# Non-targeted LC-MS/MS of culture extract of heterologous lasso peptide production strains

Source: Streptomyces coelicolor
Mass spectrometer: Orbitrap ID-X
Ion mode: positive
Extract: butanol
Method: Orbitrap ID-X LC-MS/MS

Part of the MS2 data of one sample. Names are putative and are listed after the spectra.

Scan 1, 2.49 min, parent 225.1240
strong (>30%): 86.0963 [C5H12N+ (loss of C6H5NO3)] 84.0443 [C4H6NO+ (loss of C7H11NO2)]
medium (5-30%): 197.1289 [C10H17N2O2+ (loss of CO)] 129.0659 [C5H9N2O2+ (loss of C6H8O)] 69.0697 [C5H9+ (loss of C6H8N2O3)]
weak (<5%): 56.0494
Scan 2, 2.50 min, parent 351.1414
strong (>30%): 84.0808 [C5H10N+]
medium (5-30%): 351.1404 [C14H27N2O4S2+ (precursor)] 288.1090 [C13H22NO2S2+ (loss of CH5NO2)] 177.0404 [C7H13OS2+ (loss of C7H14N2O3)] 130.0863 [C6H12NO2+] 101.0420 [C5H9S+] 82.0651 [C5H8N+]
weak (<5%): 270.0984 205.0354 [C8H13O2S2+ (loss of C6H14N2O2)] 187.0247 147.1129
Scan 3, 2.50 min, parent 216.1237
strong (>30%): 142.0862 [C7H12NO2+ (loss of C3H6O2)]
medium (5-30%): 216.1233 [C10H18NO4+ (precursor)] 100.0756 [C5H10NO+ (loss of C5H8O3)] 98.0599 [C5H8NO+ (loss of C5H10O3)] 70.0650 [C4H8N+ (loss of C6H10O4)] 57.0335 [C3H5O+ (loss of C7H13NO3)]
weak (<5%): 124.0756 114.0912 [C6H12NO+ (loss of C4H6O3)] 96.0806 75.0440
Scan 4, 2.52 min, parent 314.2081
strong (>30%): 215.1396 [C10H19N2O3+ (loss of C5H9NO)] 70.0650 [C4H8N+]
medium (5-30%): 169.1339 [C9H17N2O+ (loss of C6H11NO3)] 136.0758 [C8H10NO+ (loss of C7H18N2O3)] 72.0807 [C4H10N+]
weak (<5%): 273.1898 250.1238 197.1294 89.9614
Scan 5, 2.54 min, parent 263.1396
strong (>30%): 263.1396 [C14H19N2O3+ (precursor)] 203.1183 [C12H15N2O+ (loss of C2H4O2)] 137.0599 [C8H9O2+ (loss of C6H10N2O)] 85.0760 [C4H9N2+ (loss of C10H10O3)]
medium (5-30%): 186.0916 [C12H12NO+ (loss of C2H7NO2)] 176.1071 [C11H14NO+ (loss of C3H5NO2)] 147.0444 [C9H7O2+ (loss of C5H12N2O)] 136.0758 [C8H10NO+ (loss of C6H9NO2)] 125.0704 [C6H9N2O+ (loss of C8H10O2)] 119.0492 [C8H7O+ (loss of C6H12N2O2)] 72.0808 [C4H10N+ (loss of C10H9NO3)]
weak (<5%): 216.9769 215.0831 107.0487 90.9698 69.0573 68.0491
Scan 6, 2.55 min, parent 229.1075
strong (>30%): 211.0968 [C11H15O4+ (loss of H2O)] 153.0546 [C8H9O3+ (loss of C3H8O2)] 143.0339 [C6H7O4+ (loss of C5H10O)] 119.0855 [C9H11+ (loss of C2H6O5)] 109.0647 [C7H9O+ (loss of C4H8O4)] 105.0698 [C8H9+ (loss of C3H8O5)] 97.0647 [C6H9O+ (loss of C5H8O4)] 95.0490 [C6H7O+ (loss of C5H10O4)] 93.0698 [C7H9+ (loss of C4H8O5)] 91.0541 [C7H7+ (loss of C4H10O5)] 81.0698 [C6H9+ (loss of C5H8O5)] 79.0541 [C6H7+ (loss of C5H10O5)] 71.0490 [C4H7O+ (loss of C7H10O4)] 67.0541 [C5H7+ (loss of C6H10O5)] 55.0178 [C3H3O+ (loss of C8H14O4)]
medium (5-30%): 193.0861 [C11H13O3+ (loss of 2 H2O)] 147.0805 [C10H11O+ (loss of CH6O4)] 135.0804 [C9H11O+ (loss of C2H6O4)] 131.0855 [C10H11+ (loss of CH6O5)] 123.0804 [C8H11O+ (loss of C3H6O4)] 121.0647 [C8H9O+ (loss of C3H8O4)] 107.0855 [C8H11+ (loss of C3H6O5)] 99.0440 [C5H7O2+ (loss of C6H10O3)] 95.0854 [C7H11+ (loss of C4H6O5)] 85.0647 [C5H9O+ (loss of C6H8O4)] 83.0490 [C5H7O+ (loss of C6H10O4)] 69.0698 [C5H9+ (loss of C6H8O5)] 55.0542 [C4H7+ (loss of C7H10O5)]
Scan 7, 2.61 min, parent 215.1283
strong (>30%): 83.0490 [C5H7O+ (loss of C6H12O3)] 81.0697 [C6H9+ (loss of C5H10O4)] 55.0542 [C4H7+ (loss of C7H12O4)]
medium (5-30%): 133.1013 [C10H13+ (loss of CH6O4)] 127.0390 [C6H7O3+ (loss of C5H12O)] 121.1011 [C9H13+ (loss of C2H6O4)] 109.1011 [C8H13+ (loss of C3H6O4)] 107.0855 [C8H11+ (loss of C3H8O4)] 105.0698 [C8H9+ (loss of C3H10O4)] 99.0803 [C6H11O+ (loss of C5H8O3)] 97.0647 [C6H9O+ (loss of C5H10O3)] 95.0854 [C7H11+ (loss of C4H8O4)] 93.0698 [C7H9+ (loss of C4H10O4)] 91.0541 [C7H7+ (loss of C4H12O4)] 79.0541 [C6H7+ (loss of C5H12O4)] 69.0697 [C5H9+ (loss of C6H10O4)] 67.0541 [C5H7+ (loss of C6H12O4)]
weak (<5%): 197.1176 [C11H17O3+ (loss of H2O)] 179.1071 161.0963 149.0962 135.0805 [C9H11O+ (loss of C2H8O3)] 99.0440 [C5H7O2+ (loss of C6H12O2)] 95.0490 [C6H7O+ (loss of C5H12O3)] 71.0854 71.0490 [C4H7O+ (loss of C7H12O3)] 57.0334 53.0385
Scan 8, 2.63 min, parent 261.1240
strong (>30%): 137.0791 136.0758 [C8H10NO+ (loss of C6H7NO2)] 108.0525 107.0491 [C7H7O+ (loss of C7H10N2O2)] 71.0684 70.0650 [C4H8N+ (loss of C10H9NO3)]
medium (5-30%): 156.0850 155.0805 [C7H11N2O2+ (loss of C7H6O)] 154.0736 113.0709 [C5H9N2O+ (loss of C9H8O2)] 98.0600 [C5H8NO+ (loss of C9H9NO2)]
weak (<5%): 234.1325 189.1107 148.0476 147.0442 120.0526 119.0492 114.0744 99.0634 91.0542
Scan 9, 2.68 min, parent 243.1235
strong (>30%): 153.0548 143.0341 109.0647 [C7H9O+ (loss of C5H10O4)] 93.0698 [C7H9+ (loss of C5H10O5)] 81.0698 [C6H9+ (loss of C6H10O5)] 79.0541 [C6H7+ (loss of C6H12O5)]
medium (5-30%): 225.1126 149.0963 [C10H13O+ (loss of C2H6O4)] 145.1012 135.0806 133.1013 [C10H13+ (loss of C2H6O5)] 131.0856 [C10H11+ (loss of C2H8O5)] 123.0804 [C8H11O+ (loss of C4H8O4)] 121.0650 117.0698 [C9H9+ (loss of C3H10O5)] 109.1011 [C8H13+ (loss of C4H6O5)] 107.0854 [C8H11+ (loss of C4H8O5)] 105.0698 [C8H9+ (loss of C4H10O5)] 99.0440 [C5H7O2+ (loss of C7H12O3)] 97.0648 [C6H9O+ (loss of C6H10O4)] 95.0490 [C6H7O+ (loss of C6H12O4)] 91.0541 [C7H7+ (loss of C5H12O5)] 83.0489 [C5H7O+ (loss of C7H12O4)] 69.0334 [C4H5O+ (loss of C8H14O4)] 67.0540 [C5H7+ (loss of C7H12O5)] 57.0334 [C3H5O+ (loss of C9H14O4)] 55.0542 [C4H7+ (loss of C8H12O5)] 55.0178 [C3H3O+ (loss of C9H16O4)]
Scan 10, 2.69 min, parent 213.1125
strong (>30%): 97.0647 [C6H9O+ (loss of C5H8O3)] 95.0854 [C7H11+ (loss of C4H6O4)] 81.0698 [C6H9+ (loss of C5H8O4)] 79.0541 [C6H7+ (loss of C5H10O4)] 69.0698 [C5H9+ (loss of C6H8O4)] 67.0541 [C5H7+ (loss of C6H10O4)] 55.0542 [C4H7+ (loss of C7H10O4)]
medium (5-30%): 213.1123 [C11H17O4+ (precursor)] 195.1015 [C11H15O3+ (loss of H2O)] 171.1018 [C9H15O3+ (loss of C2H2O)] 143.0339 [C6H7O4+ (loss of C5H10)] 131.0856 [C10H11+ (loss of CH6O4)] 119.0854 [C9H11+ (loss of C2H6O4)] 109.1012 [C8H13+ (loss of C3H4O4)] 107.0854 [C8H11+ (loss of C3H6O4)] 105.0697 [C8H9+ (loss of C3H8O4)] 99.0440 [C5H7O2+ (loss of C6H10O2)] 97.0283 [C5H5O2+ (loss of C6H12O2)] 95.0489 [C6H7O+ (loss of C5H10O3)] 93.0698 [C7H9+ (loss of C4H8O4)] 91.0541 [C7H7+ (loss of C4H10O4)] 86.0963 72.0806 71.0490 [C4H7O+ (loss of C7H10O3)] 70.0650 69.0334 [C4H5O+ (loss of C7H12O3)] 57.0334 [C3H5O+ (loss of C8H12O3)] 55.0178 [C3H3O+ (loss of C8H14O3)]
Scan 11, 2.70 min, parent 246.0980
strong (>30%): 154.0500 [C7H8NO3+ (loss of C3H8O3)] 140.0343 [C6H6NO3+ (loss of C4H10O3)] 110.0236 [C5H4NO2+ (loss of C5H12O4)] 84.0443 [C4H6NO+ (loss of C6H10O5)]
medium (5-30%): 218.1028 [C9H16NO5+ (loss of CO)] 126.0551 [C6H8NO2+ (loss of C4H8O4)] 121.0844 120.0812 [C8H10N+ (loss of C2H6O6)] 112.0391 [C5H6NO2+ (loss of C5H10O4)] 98.0599 [C5H8NO+ (loss of C5H8O5)] 92.0576 91.0541 [C7H7+ (loss of C3H9NO6)] 75.0440 [C3H7O2+ (loss of C7H9NO4)] 70.0650 [C4H8N+ (loss of C6H8O6)] 57.0334 [C3H5O+ (loss of C7H11NO5)] 56.0494 [C3H6N+ (loss of C7H10O6)]
weak (<5%): 180.7836 172.0611 168.0670 124.0393 110.0600 99.0074 [C4H3O3+ (loss of C6H13NO3)] 94.0647 86.0603 [C4H8NO+ (loss of C6H8O5)] 84.0807 [C5H10N+ (loss of C5H6O6)] 68.0494 59.0492 [C3H7O+ (loss of C7H9NO5)] 55.0178 [C3H3O+ (loss of C7H13NO5)]
Scan 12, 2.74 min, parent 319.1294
strong (>30%): 211.0873 [C13H11N2O+ (loss of C3H8O4)]
medium (5-30%): 319.1338 301.1197 280.7006 265.0974 [C16H13N2O2+ (loss of 3 H2O)] 247.0875 [C16H11N2O+ (loss of H8O4)] 241.0995 195.0923 [C13H11N2+ (loss of C3H8O5)] 182.0841 [C12H10N2+•] 136.0628 126.0916 [C7H12NO+ (loss of C9H7NO4)] 83.0604 [C4H7N2+] 75.0442 [C3H7O2+] 72.0335 61.0284 [C2H5O2+]
weak (<5%): 190.0533
Scan 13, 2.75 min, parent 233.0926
strong (>30%): 187.0867 [C11H11N2O+ (loss of CH2O2)]
medium (5-30%): 233.0923 [C12H13N2O3+ (precursor)] 205.0974 [C11H13N2O2+ (loss of CO)] 70.0651 [C4H8N+ (loss of C8H5NO3)]
weak (<5%): 215.0817 188.1072 172.0632 136.0757
Scan 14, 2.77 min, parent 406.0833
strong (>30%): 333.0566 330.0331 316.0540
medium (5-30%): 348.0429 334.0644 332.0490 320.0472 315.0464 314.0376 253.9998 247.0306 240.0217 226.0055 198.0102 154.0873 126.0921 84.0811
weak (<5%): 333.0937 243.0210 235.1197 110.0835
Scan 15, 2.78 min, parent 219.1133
strong (>30%): 219.1131 [C12H15N2O2+ (precursor)] 187.0866 [C11H11N2O+ (loss of CH4O)] 159.0917 [C10H11N2+ (loss of C2H4O2)] 132.0680 [C8H8N2+•]
medium (5-30%): 145.0760 [C9H9N2+ (loss of C3H6O2)] 144.0806 [C10H10N+ (loss of C2H5NO2)] 133.0754 [C8H9N2+ (loss of C4H6O2)] 120.0802 [C8H10N+ (loss of C4H5NO2)]
weak (<5%): 203.1427 131.0605 [C8H7N2+ (loss of C4H8O2)] 105.0699 91.0538 72.0805
Scan 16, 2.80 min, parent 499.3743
strong (>30%): 499.3763 [C27H51N2O6+ (precursor)] 116.1071 [C6H14NO+] 102.0914 [C5H12NO+]
medium (5-30%): 302.1983 224.8058 142.1227 [C8H16NO+] 135.9803 128.1074 [C7H14NO+] 123.1170 [C9H15+] 105.1309 73.0505
Scan 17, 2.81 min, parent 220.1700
strong (>30%): 91.0541 [C7H7+ (loss of C7H15NO)] 85.0647 [C5H9O+ (loss of C9H13N)]
medium (5-30%): 206.0455 160.0621 136.1122 [C9H14N+ (loss of C5H8O)]
weak (<5%): 220.1711 [C14H22NO+ (precursor)] 128.1071
Scan 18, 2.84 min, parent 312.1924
strong (>30%): 199.1077 [C9H15N2O3+ (loss of C6H11NO)] 116.0703 [C5H10NO2+ (loss of C10H16N2O2)] 70.0648 [C4H8N+]
medium (5-30%): 197.1288 [C10H17N2O2+ (loss of C5H9NO2)] 169.1334 [C9H17N2O+ (loss of C6H9NO3)] 153.1019 [C8H13N2O+ (loss of C7H13NO3)] 141.1384 [C8H17N2+ (loss of C7H9NO4)] 114.0548 [C5H8NO2+ (loss of C10H18N2O2)] 113.0706 [C5H9N2O+ (loss of C10H17NO3)] 112.1117 [C7H14N+] 98.0961 [C6H12N+] 86.0961 [C5H12N+] 58.0650 [C3H8N+]
weak (<5%): 199.1392 190.9453 144.0652 [C6H10NO3+ (loss of C9H16N2O)] 142.0864 98.0595
Scan 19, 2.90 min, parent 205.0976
strong (>30%): 120.0809 [C8H10N+ (loss of C3H3NO2)]
medium (5-30%): 187.0872 [C11H11N2O+ (loss of H2O)] 132.0810 [C9H10N+ (loss of C2H3NO2)] 131.0493 [C9H7O+ (loss of C2H6N2O)] 114.0425 103.0543 [C8H7+ (loss of C3H6N2O2)] 91.0542 [C7H7+ (loss of C4H6N2O2)]
weak (<5%): 205.0980 [C11H13N2O2+ (precursor)] 130.0654 105.0700 82.0287
Scan 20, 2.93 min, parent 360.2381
strong (>30%): 216.1232 [C10H18NO4+ (loss of C8H16O2)] 116.1067 [C6H14NO+]
medium (5-30%): 360.2388 [C18H34NO6+ (precursor)] 176.0917 [C7H14NO4+ (loss of C11H20O2)] 159.0649 [C7H11O4+] 123.1165 [C9H15+] 102.0910 [C5H12NO+] 99.0438 [C5H7O2+] 85.0645 [C5H9O+] 84.0805 [C5H10N+] 81.0695 [C6H9+] 76.0754 [C3H10NO+] 73.0281 [C3H5O2+]
weak (<5%): 145.0493 [C6H9O4+] 142.1225 [C8H16NO+] 129.0907 115.0388 [C5H7O3+] 103.0751 101.0229

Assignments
1 (225.1240): Ion formula C11H17N2O3+; adduct and structure open.
2 (351.1414): Likely formula C14H26N2O4S2 ([M+H]+, ion C14H27N2O4S2+). (p = 0.93)
3 (216.1237): Ion formula C10H18NO4+; adduct and structure open.
4 (314.2081): Likely formula C15H27N3O4 ([M+H]+, ion C15H28N3O4+). Likely class: Carboxylic acids and derivatives.
Possible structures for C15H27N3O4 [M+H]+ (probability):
  Val-Pro-Val, CC(C)C(N)C(=O)N1CCCC1C(=O)NC(C(=O)O)C(C)C: 0.22
  Pro-Val-Val, CC(C)C(NC(=O)C(NC(=O)C1CCCN1)C(C)C)C(=O)O: 0.08
  Val-Val-Pro, CC(C)C(N)C(=O)NC(C(=O)N1CCCC1C(=O)O)C(C)C: 0.06
  not listed: 0.64
5 (263.1396): Ion formula probably C14H19N2O3+.
6 (229.1075): Likely formula C11H16O5 ([M+H]+, ion C11H17O5+). (p = 0.94)
7 (215.1283): Likely formula C11H18O4 ([M+H]+, ion C11H19O4+). (p = 0.96)
8 (261.1240): [M+H]+ of C14H16N2O3: cyclo(tyrosyl-prolyl), O=C1NC(Cc2ccc(O)cc2)C(=O)N2CCCC12, or an isomer much like it. Likely class: Carboxylic acids and derivatives.
Possible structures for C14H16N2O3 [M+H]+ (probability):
  cyclo(tyrosyl-prolyl), O=C1NC(Cc2ccc(O)cc2)C(=O)N2CCCC12: 0.40
  O=C1NC2CCCN(C2=O)C1Cc1ccc(O)cc1: 0.04
  not listed: 0.56
9 (243.1235): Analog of Jasmonic acid (CCC=CCC1C(=O)CCC1CC(=O)O); mass difference +31.9898, +O2. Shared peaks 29, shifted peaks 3. Formula C12H18O5, [M+H]+. The formula is firmer than the structure.
10 (213.1125): The ion is best explained as C11H17O4+.
11 (246.0980): Ion formula C10H16NO6+; adduct and structure open. (p = 0.96)
12 (319.1294): Likely formula C16H18N2O5 ([M+H]+, ion C16H19N2O5+).
Possible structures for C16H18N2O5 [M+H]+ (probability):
  1-(1H-perimidin-2-yl)pentane-1,2,3,4,5-pentol, OCC(O)C(O)C(O)C(O)C1=Nc2cccc3cccc(c23)N1: 0.16
  1-(9H-pyrido[3,4-b]indol-1-yl)pentane-1,2,3,4,5-pentol, OCC(O)C(O)C(O)C(O)c1nccc2c1[nH]c1ccccc12 (in silico): 0.13
  1-(1H-benzo[f]benzimidazol-2-yl)pentane-1,2,3,4,5-pentol, OCC(O)C(O)C(O)C(O)c1nc2cc3ccccc3cc2[nH]1: 0.13
  OCc1cc2c([nH]c3ccccc32)c(C(O)C(O)C(O)CO)n1: 0.06
  not listed: 0.52
13 (233.0926): Ion formula C12H13N2O3+; adduct and structure open. (p = 1.00)
14 (406.0833): No annotation.
15 (219.1133): Likely formula C12H14N2O2 ([M+H]+, ion C12H15N2O2+). (p = 0.79).
Possible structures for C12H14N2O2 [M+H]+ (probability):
  methyl 4-(1H-benzimidazol-2-yl)butanoate, COC(=O)CCCc1nc2ccccc2[nH]1: 0.20
  not listed: 0.80
16 (499.3743): Likely formula C27H50N2O6 ([M+H]+, ion C27H51N2O6+).
17 (220.1700): Ion formula C14H22NO+; adduct and structure open. Likely class: Benzene and substituted derivatives. (p = 0.99).
Possible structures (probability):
  CC(=O)CCC[N+](C)(C)Cc1ccccc1 as [M]+ (in silico): 0.14
  5-[benzyl(ethyl)amino]pentan-2-one, CCN(CCCC(C)=O)Cc1ccccc1 as [M+H]+: 0.12
  not listed: 0.74
18 (312.1924): Likely formula C15H25N3O4 ([M+H]+, ion C15H26N3O4+). Likely class: Carboxylic acids and derivatives.
Possible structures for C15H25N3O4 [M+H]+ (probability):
  CC(C)CC1NC(C)N(CC(=O)N2CCCC2C(=O)O)C1=O (in silico): 0.14
  CC=C(NC(=O)C(N)CC(C)C)C(=O)N1CCCC1C(=O)O (in silico): 0.03
  not listed: 0.83
19 (205.0976): Likely formula C11H12N2O2 ([M+H]+, ion C11H13N2O2+). Likely class: Carboxylic acids and derivatives.
Possible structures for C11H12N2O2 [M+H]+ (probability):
  O=C1CNC(=O)C(Cc2ccccc2)N1: 0.44
  not listed: 0.56
20 (360.2381): Likely formula C18H33NO6 ([M+H]+, ion C18H34NO6+).
